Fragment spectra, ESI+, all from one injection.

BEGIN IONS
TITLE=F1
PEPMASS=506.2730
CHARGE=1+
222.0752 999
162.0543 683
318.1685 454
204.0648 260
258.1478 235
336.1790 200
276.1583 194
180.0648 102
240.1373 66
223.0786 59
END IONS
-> Unassigned. Eluted at 6.9 min.

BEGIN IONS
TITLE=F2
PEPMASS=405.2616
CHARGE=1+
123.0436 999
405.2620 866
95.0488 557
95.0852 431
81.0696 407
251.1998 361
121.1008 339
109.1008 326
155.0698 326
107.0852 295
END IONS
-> Tentative composition C24H37O5+. Confidence 0.56. Eluted at 6.9 min.
Annotated peaks: 405.2620: precursor | 251.1998: C16H27O2+ | 155.0698: C8H11O3+ | 123.0436: C7H7O2+ | 109.1008: C8H13+ | 107.0852: C8H11+ | 95.0852: C7H11+ | 95.0488: C6H7O+ | 81.0696: C6H9+

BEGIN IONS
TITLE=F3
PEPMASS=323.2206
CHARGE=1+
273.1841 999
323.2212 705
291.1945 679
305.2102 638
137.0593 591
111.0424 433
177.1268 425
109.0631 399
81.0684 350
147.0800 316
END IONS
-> The ion is C19H31O4+. Confidence 1.00. Eluted at 6.9 min.
Annotated peaks: 323.2212: precursor | 305.2102: C19H29O3+ (H2O lost) | 291.1945: C18H27O3+ (CH4O lost) | 273.1841: C18H25O2+ (CH6O2 lost) | 177.1268: C12H17O+ | 147.0800: C10H11O+ | 137.0593: C8H9O2+

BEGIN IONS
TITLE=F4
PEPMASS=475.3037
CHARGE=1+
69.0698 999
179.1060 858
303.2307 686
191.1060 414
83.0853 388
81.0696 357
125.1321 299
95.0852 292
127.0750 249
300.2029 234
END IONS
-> The ion is C28H43O6+. Likely class: Prenol lipids. Confidence 0.94. Eluted at 6.9 min.
Annotated peaks: 303.2307: C20H31O2+ | 191.1060: C12H15O2+ | 179.1060: C11H15O2+ | 127.0750: C7H11O2+ | 125.1321: C9H17+ | 95.0852: C7H11+ | 83.0853: C6H11+ | 81.0696: C6H9+ | 69.0698: C5H9+

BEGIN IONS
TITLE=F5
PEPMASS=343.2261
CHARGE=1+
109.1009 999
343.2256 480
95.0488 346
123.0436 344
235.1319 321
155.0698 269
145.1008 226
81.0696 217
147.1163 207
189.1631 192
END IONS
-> The ion is C22H31O3+. Confidence 1.00. Eluted at 7.0 min.
Annotated peaks: 343.2256: precursor | 235.1319: C14H19O3+ | 189.1631: C14H21+ | 155.0698: C8H11O3+ | 147.1163: C11H15+ | 145.1008: C11H13+ | 123.0436: C7H7O2+ | 109.1009: C8H13+ | 95.0488: C6H7O+ | 81.0696: C6H9+

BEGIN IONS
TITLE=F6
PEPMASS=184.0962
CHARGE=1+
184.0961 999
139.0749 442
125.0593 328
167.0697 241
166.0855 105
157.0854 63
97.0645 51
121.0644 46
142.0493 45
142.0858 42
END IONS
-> Likely formula C9H13NO3 ([M+H]+, ion C9H14NO3+). Confidence 0.92. Eluted at 6.9 min.
Chance of each structure for C9H13NO3 [M+H]+: 3-Aipta, CC(=O)C1=C(O)C(C(C)C)NC1=O: 0.15 | something else: 0.85
Annotated peaks: 184.0961: precursor | 167.0697: C9H11O3+ (NH3 lost) | 166.0855: C9H12NO2+ (H2O lost) | 157.0854: C8H13O3+ (HCN lost) | 142.0858: C7H12NO2+ (C2H2O lost) | 142.0493: C6H8NO3+ (C3H6 lost) | 139.0749: C8H11O2+ (CH3NO lost) | 125.0593: C7H9O2+ (C2H5NO lost) | 121.0644: C8H9O+ (CH5NO2 lost) | 97.0645: C6H9O+ (C3H5NO2 lost)

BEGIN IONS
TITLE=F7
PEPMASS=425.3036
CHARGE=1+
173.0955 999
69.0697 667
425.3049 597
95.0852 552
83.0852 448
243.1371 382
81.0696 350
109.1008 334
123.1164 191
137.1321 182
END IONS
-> The ion is C28H41O3+. Confidence 0.99. Eluted at 7.0 min.
Annotated peaks: 425.3049: precursor | 243.1371: C16H19O2+ | 173.0955: C12H13O+ | 137.1321: C10H17+ | 123.1164: C9H15+ | 109.1008: C8H13+ | 95.0852: C7H11+ | 83.0852: C6H11+ | 81.0696: C6H9+ | 69.0697: C5H9+

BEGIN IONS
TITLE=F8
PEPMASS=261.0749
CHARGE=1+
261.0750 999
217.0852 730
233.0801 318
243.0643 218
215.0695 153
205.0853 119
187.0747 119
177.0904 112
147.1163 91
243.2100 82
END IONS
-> Likely formula C14H12O5 ([M+H]+, ion C14H13O5+). Confidence 0.86. Eluted at 6.9 min.
Chance of each structure: 1-deoxyrubralactone, COc1cc(O)c2c(=O)oc3c(c2c1)C(C)CC3=O as [M+H]+: 0.18 | Alternarienonic acid, COc1cc(O)c(C(=O)O)c(C2=C(C)CC(O)C2=O)c1 as [M+H-H2O]+: 0.07 | something else: 0.75
Annotated peaks: 261.0750: precursor | 243.0643: C14H11O4+ (H2O lost) | 233.0801: C13H13O4+ (CO lost) | 217.0852: C13H13O3+ (CO2 lost) | 215.0695: C13H11O3+ (CH2O2 lost) | 205.0853: C12H13O3+ (C2O2 lost) | 187.0747: C12H11O2+ (C2H2O3 lost) | 177.0904: C11H13O2+ (C3O3 lost)

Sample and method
Source: Alternaria
Mass spectrometer: Q Exactive
Study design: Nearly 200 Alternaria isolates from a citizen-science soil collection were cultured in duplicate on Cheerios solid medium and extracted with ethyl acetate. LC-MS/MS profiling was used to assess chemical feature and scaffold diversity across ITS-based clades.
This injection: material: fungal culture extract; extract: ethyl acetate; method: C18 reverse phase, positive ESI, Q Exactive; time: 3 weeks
Project: Chemical and Genetic Fungal Diversity
